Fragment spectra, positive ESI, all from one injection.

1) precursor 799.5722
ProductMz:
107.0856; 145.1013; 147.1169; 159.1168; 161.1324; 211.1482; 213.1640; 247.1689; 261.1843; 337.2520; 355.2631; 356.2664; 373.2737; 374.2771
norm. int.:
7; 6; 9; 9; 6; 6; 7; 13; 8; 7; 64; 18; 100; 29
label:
C8H11+; C11H13+; C11H15+; C12H15+; C12H17+; C16H19+; C16H21+; C16H23O2+; C17H25O2+; C24H33O+; C24H35O2+; -; C24H37O3+; -
Annotation?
Ion formula C48H79O9+; adduct and structure open. This ion alone may not settle the call. Observed at 259 s.

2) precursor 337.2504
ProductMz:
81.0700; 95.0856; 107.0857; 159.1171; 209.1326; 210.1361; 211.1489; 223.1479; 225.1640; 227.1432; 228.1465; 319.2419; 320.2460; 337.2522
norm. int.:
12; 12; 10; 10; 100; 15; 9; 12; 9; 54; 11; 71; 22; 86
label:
C6H9+; C7H11+; C8H11+; C12H15+; C16H17+; -; C16H19+; C17H19+; C17H21+; C16H19O+; -; C24H31+; -; C24H33O+ precursor
Which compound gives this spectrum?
Ion formula probably C24H33O+. Observed at 260 s.

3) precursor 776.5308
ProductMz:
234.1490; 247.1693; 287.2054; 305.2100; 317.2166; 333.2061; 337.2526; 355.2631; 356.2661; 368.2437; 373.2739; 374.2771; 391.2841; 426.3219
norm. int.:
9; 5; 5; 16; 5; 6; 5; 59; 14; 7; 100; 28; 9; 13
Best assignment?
Unknown. Observed at 265 s.

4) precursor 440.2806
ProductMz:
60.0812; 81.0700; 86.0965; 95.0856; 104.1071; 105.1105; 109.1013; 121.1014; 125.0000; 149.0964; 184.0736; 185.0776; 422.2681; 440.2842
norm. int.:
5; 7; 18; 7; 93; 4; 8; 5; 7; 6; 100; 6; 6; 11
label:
-; -; C5H12N+; C7H11+; C5H14NO+; -; -; -; C2H6O4P+; -; C5H15NO4P+; -; -; -
What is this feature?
Tentative: LPC 12:0 (C20H42NO7P, [M+H]+). Branching and the place of the chain on the backbone are not determined. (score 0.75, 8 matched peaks). Observed at 267 s.

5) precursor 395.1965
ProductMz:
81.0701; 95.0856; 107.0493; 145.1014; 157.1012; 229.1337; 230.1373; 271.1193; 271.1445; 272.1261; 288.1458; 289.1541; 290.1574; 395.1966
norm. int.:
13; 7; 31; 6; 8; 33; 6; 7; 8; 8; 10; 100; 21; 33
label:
C6H9+; C7H11+; C7H7O+; C11H13+; C12H13+; C14H17N2O+; -; -; C16H19N2O2+; C16H18NO3+; -; C16H21N2O3+; -; C23H27N2O4+ precursor
What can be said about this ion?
Ion C23H27N2O4+, likely [M+H]+ of C23H26N2O4; structure open. Observed at 270 s.

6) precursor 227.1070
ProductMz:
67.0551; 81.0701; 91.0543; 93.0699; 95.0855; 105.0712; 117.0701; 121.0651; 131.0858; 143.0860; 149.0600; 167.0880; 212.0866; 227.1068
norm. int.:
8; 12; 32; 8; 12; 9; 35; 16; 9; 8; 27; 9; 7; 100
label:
C5H7+; C6H9+; C7H7+; C7H9+; C7H11+; C8H9+; C9H9+; C8H9O+; C10H11+; C11H11+; C9H9O2+; -; -; C15H15O2+ precursor
Which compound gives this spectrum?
Ion formula C15H15O2+; adduct and structure open. Observed at 271 s.

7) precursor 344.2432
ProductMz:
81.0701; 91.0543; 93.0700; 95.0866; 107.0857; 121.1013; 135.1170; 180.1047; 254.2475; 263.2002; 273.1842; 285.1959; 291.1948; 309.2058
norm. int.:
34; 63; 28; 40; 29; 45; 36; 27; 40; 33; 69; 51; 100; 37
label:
C6H9+; C7H7+; C7H9+; C7H11+; C8H11+; C9H13+; C10H15+; -; C16H32NO+; C17H27O2+; C18H25O2+; -; C18H27O3+; C18H29O4+
Which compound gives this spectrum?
Ion formula C18H34NO5+; adduct and structure open. Observed at 274 s.

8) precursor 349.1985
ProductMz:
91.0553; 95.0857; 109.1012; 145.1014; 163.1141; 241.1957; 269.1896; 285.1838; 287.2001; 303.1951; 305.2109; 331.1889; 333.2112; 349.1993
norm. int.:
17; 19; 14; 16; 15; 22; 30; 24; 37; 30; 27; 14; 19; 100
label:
C7H7+; C7H11+; C8H13+; C11H13+; -; -; C17H26NaO+; C17H26NaO2+; C17H28NaO2+; C17H28NaO3+; C17H30NaO3+; C18H28NaO4+; -; C18H30NaO5+ precursor
Identity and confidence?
Ion C18H30NaO5+, likely [M+Na]+ of C18H30O5; structure open. This ion alone may not settle the call. Observed at 274 s.

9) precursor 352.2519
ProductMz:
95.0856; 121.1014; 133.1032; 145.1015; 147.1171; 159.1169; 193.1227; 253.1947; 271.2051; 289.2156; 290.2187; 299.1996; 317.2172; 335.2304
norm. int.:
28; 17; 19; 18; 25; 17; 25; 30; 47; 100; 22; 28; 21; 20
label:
C7H11+; C9H13+; -; C11H13+; C11H15+; C12H15+; C12H17O2+; C19H25+; C19H27O+; C19H29O2+; -; C20H27O2+; -; -
Annotation?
Ion C20H34NO4+, likely [M+NH4]+ of C20H30O4; structure open. Observed at 275 s.

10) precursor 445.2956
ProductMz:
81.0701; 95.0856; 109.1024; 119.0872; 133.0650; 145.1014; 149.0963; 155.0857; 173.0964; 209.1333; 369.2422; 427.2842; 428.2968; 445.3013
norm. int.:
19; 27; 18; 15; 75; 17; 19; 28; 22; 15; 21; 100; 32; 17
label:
C6H9+; C7H11+; C8H13+; -; C9H9O+; C11H13+; C10H13O+; C12H11+; C12H13O+; C16H17+; C24H33O3+; C27H39O4+; -; -
Which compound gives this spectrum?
Ion formula C27H41O5+; adduct and structure open. Observed at 275 s.

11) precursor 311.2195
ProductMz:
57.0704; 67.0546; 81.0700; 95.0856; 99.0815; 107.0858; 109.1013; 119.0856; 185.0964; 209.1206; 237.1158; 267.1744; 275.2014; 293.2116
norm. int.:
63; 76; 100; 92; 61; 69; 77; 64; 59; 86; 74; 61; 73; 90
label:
C4H9+; C5H7+; C6H9+; C7H11+; C6H11O+; C8H11+; C8H13+; C9H11+; -; -; -; -; C18H27O2+; C18H29O3+
Annotation?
Ion formula C18H31O4+; adduct and structure open. Observed at 280 s.

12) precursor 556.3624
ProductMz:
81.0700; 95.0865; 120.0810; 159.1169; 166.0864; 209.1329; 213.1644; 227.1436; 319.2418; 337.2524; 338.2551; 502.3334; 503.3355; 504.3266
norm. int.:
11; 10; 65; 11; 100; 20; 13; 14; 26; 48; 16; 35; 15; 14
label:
C6H9+; C7H11+; C8H10N+; C12H15+; C9H12NO2+; C16H17+; C16H21+; C16H19O+; C24H31+; C24H33O+; -; C33H44NO3+; -; -
What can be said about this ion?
Putatively Phe-CA (C33H49NO6, [M+H]+): CC(CCC(=O)NC(Cc1ccccc1)C(=O)O)C1CCC2C3C(O)CC4CC(O)CCC4(C)C3CC(O)C12C Could also be Phe-gMCA (CC(CCC(=O)NC(Cc1ccccc1)C(=O)O)C1CCC2C3C(O)C(O)C4CC(O)CCC4(C)C3CCC12C). Observed at 283 s.

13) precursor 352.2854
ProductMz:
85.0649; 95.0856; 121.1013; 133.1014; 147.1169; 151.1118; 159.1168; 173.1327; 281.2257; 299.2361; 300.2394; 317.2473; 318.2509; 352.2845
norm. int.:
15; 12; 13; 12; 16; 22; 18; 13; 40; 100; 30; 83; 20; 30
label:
C5H9O+; C7H11+; C9H13+; C10H13+; C11H15+; C10H15O+; C12H15+; C13H17+; C21H29+; C21H31O+; -; C21H33O2+; -; C21H38NO3+ precursor
Annotation?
Ion formula C21H38NO3+; adduct and structure open. Class: Steroids and steroid derivatives. Observed at 284 s.

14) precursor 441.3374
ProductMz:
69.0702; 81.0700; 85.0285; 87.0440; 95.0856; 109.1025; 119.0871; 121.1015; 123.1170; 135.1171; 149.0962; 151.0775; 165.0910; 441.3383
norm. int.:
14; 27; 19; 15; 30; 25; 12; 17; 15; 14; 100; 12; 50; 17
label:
C5H9+; C6H9+; C4H5O2+; C4H7O2+; C7H11+; C8H13+; -; C9H13+; C9H15+; C10H15+; C10H13O+; -; C10H13O2+; C29H45O3+ precursor
Best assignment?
Ion formula C29H45O3+; adduct and structure open. Observed at 287 s.
Possible structures (probability): 13'-hydroxy-alpha-tocotrienol, CC(=CCCC(C)=CCCC(C)=CCCC1(C)CCc2c(C)c(O)c(C)c(C)c2O1)CO as [M+H]+ 10%; CC(C)C1=C2C3CCC4C(C)(CCC5C(C)(C)C(O)CCC54C)C3CCC2(C=O)CC1=O as [M+H]+ 6%; CC(=CCCC(C)=CCCC(C)=CCCC(C)(O)CCc1c(C)c(O)c(C)c(C)c1O)CO as [M+H-H2O]+ 4%; CC1C(=O)CCC2C3(C)CCC4CC5CC(C)(C)CCC5(C)CC4(C)C3C(=O)CC12C=O as [M+H]+ 3%; other 77%

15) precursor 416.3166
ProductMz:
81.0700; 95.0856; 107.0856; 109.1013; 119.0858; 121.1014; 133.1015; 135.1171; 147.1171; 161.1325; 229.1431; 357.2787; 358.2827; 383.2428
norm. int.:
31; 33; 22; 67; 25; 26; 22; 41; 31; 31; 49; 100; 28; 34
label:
C6H9+; C7H11+; C8H11+; C8H13+; C9H11+; C9H13+; C10H13+; C10H15+; C11H15+; C12H17+; -; C24H37O2+; -; -
What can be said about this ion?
Ion formula C26H42NO3+; adduct and structure open. Class: Steroids and steroid derivatives. Observed at 288 s.

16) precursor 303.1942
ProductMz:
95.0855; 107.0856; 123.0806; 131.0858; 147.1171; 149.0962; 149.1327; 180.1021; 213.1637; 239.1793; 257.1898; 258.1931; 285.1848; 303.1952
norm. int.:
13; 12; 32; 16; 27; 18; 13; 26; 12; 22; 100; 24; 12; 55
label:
C7H11+; C8H11+; C8H11O+; C10H11+; C11H15+; C10H13O+; C11H17+; -; C16H21+; C18H23+; C18H25O+; -; C19H25O2+; C19H27O3+ precursor
What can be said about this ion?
Ion C19H27O3+, likely [M+H]+ of C19H26O3; structure open. Observed at 290 s.
Possible structures for C19H26O3 [M+H]+ (probability): CC12CCCC3(OC1=O)C2CCC12CC(=O)C(CCC13C)C2 13%; CC12CCCC3(COC1=O)C1CCC4CC1(CCC23)CC4=O 11%; other 76%

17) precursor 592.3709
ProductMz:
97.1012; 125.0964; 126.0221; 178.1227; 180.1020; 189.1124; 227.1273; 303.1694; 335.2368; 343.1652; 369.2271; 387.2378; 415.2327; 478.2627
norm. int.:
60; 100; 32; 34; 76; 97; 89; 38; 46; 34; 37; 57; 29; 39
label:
C7H13+; C8H13O+; -; C11H16NO+; C10H14NO2+; C9H17O4+; C12H19O4+; -; -; -; C20H33O6+; C20H35O7+; C21H35O8+; C22H40NO10+
Best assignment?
Ion formula C29H54NO11+; adduct and structure open. Observed at 292 s.

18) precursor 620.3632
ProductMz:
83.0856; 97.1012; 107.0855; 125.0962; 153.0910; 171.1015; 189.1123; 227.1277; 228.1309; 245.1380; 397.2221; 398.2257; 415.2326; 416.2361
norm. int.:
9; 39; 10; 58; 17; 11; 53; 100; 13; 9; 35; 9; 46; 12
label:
C6H11+; C7H13+; C8H11+; C8H13O+; C9H13O2+; C9H15O3+; C9H17O4+; C12H19O4+; -; C12H21O5+; C21H33O7+; -; C21H35O8+; -
What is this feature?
Ion formula probably C30H54NO12+. Observed at 295 s.

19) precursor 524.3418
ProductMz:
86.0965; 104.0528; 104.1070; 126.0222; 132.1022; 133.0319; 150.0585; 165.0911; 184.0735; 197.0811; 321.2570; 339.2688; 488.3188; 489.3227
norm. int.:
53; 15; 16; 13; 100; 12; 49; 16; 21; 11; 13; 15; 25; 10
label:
C5H12N+; C4H10NS+; C5H14NO+; C2H8NO3S+; C6H14NO2+; C5H9O2S+; C5H12NO2S+; C10H13O2+; -; C10H13O4+; -; C24H35O+; C29H46NO3S+; -
Which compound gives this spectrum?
Ion C29H50NO5S+, likely [M+H]+ of C29H49NO5S; structure open. Class: Steroids and steroid derivatives. Observed at 299 s.

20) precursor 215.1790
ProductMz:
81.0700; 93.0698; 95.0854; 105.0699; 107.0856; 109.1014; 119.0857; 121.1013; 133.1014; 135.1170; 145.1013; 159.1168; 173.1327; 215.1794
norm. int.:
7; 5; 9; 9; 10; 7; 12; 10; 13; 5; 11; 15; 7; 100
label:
C6H9+; C7H9+; C7H11+; C8H9+; C8H11+; C8H13+; C9H11+; C9H13+; C10H13+; C10H15+; C11H13+; C12H15+; C13H17+; C16H23+ precursor
Annotation?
Ion formula C16H23+; adduct and structure open. Observed at 304 s.

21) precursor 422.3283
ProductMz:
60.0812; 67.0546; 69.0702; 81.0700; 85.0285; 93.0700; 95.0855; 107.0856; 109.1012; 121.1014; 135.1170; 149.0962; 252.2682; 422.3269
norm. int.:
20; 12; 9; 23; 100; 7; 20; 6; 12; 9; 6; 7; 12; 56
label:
C3H10N+; C5H7+; C5H9+; C6H9+; C4H5O2+; C7H9+; C7H11+; C8H11+; C8H13+; C9H13+; C10H15+; C10H13O+; C17H34N+; C25H44NO4+ precursor
Which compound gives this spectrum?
Ion formula C25H44NO4+; adduct and structure open. Class: Fatty Acyls. Observed at 306 s.

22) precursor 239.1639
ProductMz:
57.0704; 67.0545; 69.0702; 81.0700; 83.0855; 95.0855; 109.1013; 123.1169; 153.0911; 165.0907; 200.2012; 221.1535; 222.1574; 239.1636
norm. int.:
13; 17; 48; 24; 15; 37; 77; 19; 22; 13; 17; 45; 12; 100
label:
C4H9+; C5H7+; C5H9+; C6H9+; C6H11+; C7H11+; C8H13+; C9H15+; C9H13O2+; C10H13O2+; -; C14H21O2+; -; C14H23O3+ precursor
Which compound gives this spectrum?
Ion formula C14H23O3+; adduct and structure open. Observed at 308 s.

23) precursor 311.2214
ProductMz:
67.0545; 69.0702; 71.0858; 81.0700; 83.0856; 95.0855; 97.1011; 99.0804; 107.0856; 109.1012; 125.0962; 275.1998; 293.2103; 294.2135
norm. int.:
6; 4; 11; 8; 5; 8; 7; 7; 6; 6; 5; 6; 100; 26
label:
C5H7+; C5H9+; C5H11+; C6H9+; C6H11+; C7H11+; C7H13+; C6H11O+; C8H11+; C8H13+; C8H13O+; C18H27O2+; C18H29O3+; -
Best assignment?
Ion formula C18H31O4+; adduct and structure open. Observed at 309 s.

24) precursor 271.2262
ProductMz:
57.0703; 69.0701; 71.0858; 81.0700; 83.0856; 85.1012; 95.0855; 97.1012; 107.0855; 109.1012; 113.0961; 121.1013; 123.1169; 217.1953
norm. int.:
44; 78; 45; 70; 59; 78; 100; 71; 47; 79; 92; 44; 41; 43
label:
C4H9+; C5H9+; C5H11+; C6H9+; C6H11+; C6H13+; C7H11+; C7H13+; C8H11+; C8H13+; C7H13O+; C9H13+; C9H15+; C16H25+
Which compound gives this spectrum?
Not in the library, but it fragments like FA 18:2;O offset by -26.0157 = -C2H2. Likely C16H30O3, observed as [M+H]+. Probably C2H2 fewer; the site is not known. The link is tentative. Observed at 317 s.

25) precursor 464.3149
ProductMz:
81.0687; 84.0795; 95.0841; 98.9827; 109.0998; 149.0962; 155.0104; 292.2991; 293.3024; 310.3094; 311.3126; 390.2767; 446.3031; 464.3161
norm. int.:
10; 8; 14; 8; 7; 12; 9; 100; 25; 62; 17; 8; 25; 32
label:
C6H9+; C5H10N+; -; -; -; C10H13O+; C3H8O5P+; C20H38N+; -; C20H40NO+; -; C20H41NO4P+; C23H45NO5P+; C23H47NO6P+ precursor
Best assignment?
Ion C23H47NO6P+, likely [M+H]+ of C23H46NO6P; structure open. Class: Glycerophospholipids. Observed at 319 s.
Possible structures for C23H46NO6P [M+H]+ (probability): CCCCCC=CCC=CCCCCCCCCNCCOP(=O)(O)OCC(O)CO (in silico) 13%; other 87%

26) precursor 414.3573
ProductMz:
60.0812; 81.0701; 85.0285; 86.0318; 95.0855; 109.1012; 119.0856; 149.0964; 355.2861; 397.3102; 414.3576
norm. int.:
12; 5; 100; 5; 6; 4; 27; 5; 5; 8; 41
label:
C3H10N+; C6H9+; C4H5O2+; -; C7H11+; C8H13+; C9H11+; C10H13O+; C21H39O4+; -; C24H48NO4+ precursor
What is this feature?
Level 3: CAR 17:0 | C24H47NO4 | [M+H]+. Observed at 319 s.

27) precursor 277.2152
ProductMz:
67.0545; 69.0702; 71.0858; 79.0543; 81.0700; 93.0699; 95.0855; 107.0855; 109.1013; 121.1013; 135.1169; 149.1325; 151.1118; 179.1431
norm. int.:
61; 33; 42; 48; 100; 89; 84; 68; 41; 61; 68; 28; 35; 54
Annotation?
Unassigned. Observed at 319 s.

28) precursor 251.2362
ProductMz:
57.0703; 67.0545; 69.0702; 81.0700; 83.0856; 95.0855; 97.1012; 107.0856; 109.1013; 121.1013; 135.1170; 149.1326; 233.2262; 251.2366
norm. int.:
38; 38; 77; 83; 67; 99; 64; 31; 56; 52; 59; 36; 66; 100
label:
C4H9+; C5H7+; C5H9+; C6H9+; C6H11+; C7H11+; C7H13+; C8H11+; C8H13+; C9H13+; C10H15+; C11H17+; C17H29+; C17H31O+ precursor
What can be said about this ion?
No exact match. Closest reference: FA 16:1 ([M+H-H2O]+ 237.2213), shifted by +14.0157 (+CH2). That gives C17H31O+. Probably one more CH2 (methylated form or homolog); the site is not known. Observed at 321 s.

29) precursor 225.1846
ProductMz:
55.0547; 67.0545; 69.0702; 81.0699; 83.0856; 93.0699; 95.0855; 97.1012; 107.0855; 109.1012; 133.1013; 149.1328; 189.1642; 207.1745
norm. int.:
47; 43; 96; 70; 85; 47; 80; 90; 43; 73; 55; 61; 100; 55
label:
C4H7+; C5H7+; C5H9+; C6H9+; C6H11+; C7H9+; C7H11+; C7H13+; C8H11+; C8H13+; -; C11H17+; C14H21+; C14H23O+
Identity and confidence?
Ion formula C14H25O2+; adduct and structure open. Observed at 321 s.

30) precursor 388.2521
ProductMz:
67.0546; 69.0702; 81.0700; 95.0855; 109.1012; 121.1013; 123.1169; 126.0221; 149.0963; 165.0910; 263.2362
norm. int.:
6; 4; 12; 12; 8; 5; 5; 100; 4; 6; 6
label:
-; -; C6H9+; C7H11+; C8H13+; C9H13+; C9H15+; C2H8NO3S+; -; -; C18H31O+
Identity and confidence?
C20H37NO4S, seen as [M+H]+: FA 18:2 amide of taurine. Observed at 322 s.

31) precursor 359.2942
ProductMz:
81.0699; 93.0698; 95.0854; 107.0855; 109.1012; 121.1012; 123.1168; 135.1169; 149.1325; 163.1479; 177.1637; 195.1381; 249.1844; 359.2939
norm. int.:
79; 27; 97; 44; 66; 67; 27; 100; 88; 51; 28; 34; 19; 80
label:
C6H9+; C7H9+; C7H11+; C8H11+; C8H13+; C9H13+; C9H15+; C10H15+; C11H17+; C12H19+; C13H21+; C12H19O2+; C16H25O2+; C24H39O2+ precursor
What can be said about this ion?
Ion formula C24H39O2+; adduct and structure open. Class: Steroids and steroid derivatives. Observed at 324 s.

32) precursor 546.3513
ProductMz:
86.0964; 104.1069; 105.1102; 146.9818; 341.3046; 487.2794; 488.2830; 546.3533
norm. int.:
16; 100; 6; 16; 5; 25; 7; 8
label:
C5H12N+; C5H14NO+; -; C2H5NaO4P+; C21H41O3+; C23H45NaO7P+; -; C26H54NNaO7P+ precursor
Identity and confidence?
LPC 18:0, C26H54NO7P, [M+Na]+ (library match). The spectrum gives chain length, not branching or attachment site. Observed at 328 s.

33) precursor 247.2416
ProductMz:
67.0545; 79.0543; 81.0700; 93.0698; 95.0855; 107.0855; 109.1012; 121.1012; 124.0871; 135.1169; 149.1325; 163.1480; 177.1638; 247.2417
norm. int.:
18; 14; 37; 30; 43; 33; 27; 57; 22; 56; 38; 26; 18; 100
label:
C5H7+; C6H7+; C6H9+; C7H9+; C7H11+; C8H11+; C8H13+; C9H13+; -; C10H15+; C11H17+; C12H19+; C13H21+; C18H31+ precursor
Which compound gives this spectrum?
Ion formula C18H31+; adduct and structure open. Observed at 328 s.

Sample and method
Organism or sample type: Mus musculus
Acquired on: Q-Exactive
Preparation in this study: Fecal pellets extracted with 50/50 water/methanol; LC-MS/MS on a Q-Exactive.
Latitude and longitude as deposited: 32.84 N, 117.26 W
Treatment: room air control
Setting: On counter
Genotype: LDLR knockout
Dose: 6 weeks
Time: collection 4
Medium: high-fat diet
Material: feces
Cage: 7
Extract: 50/50 water/methanol
Study: Mouse Fecal Metabolites
Tags: Mouse, Fecal, Feces
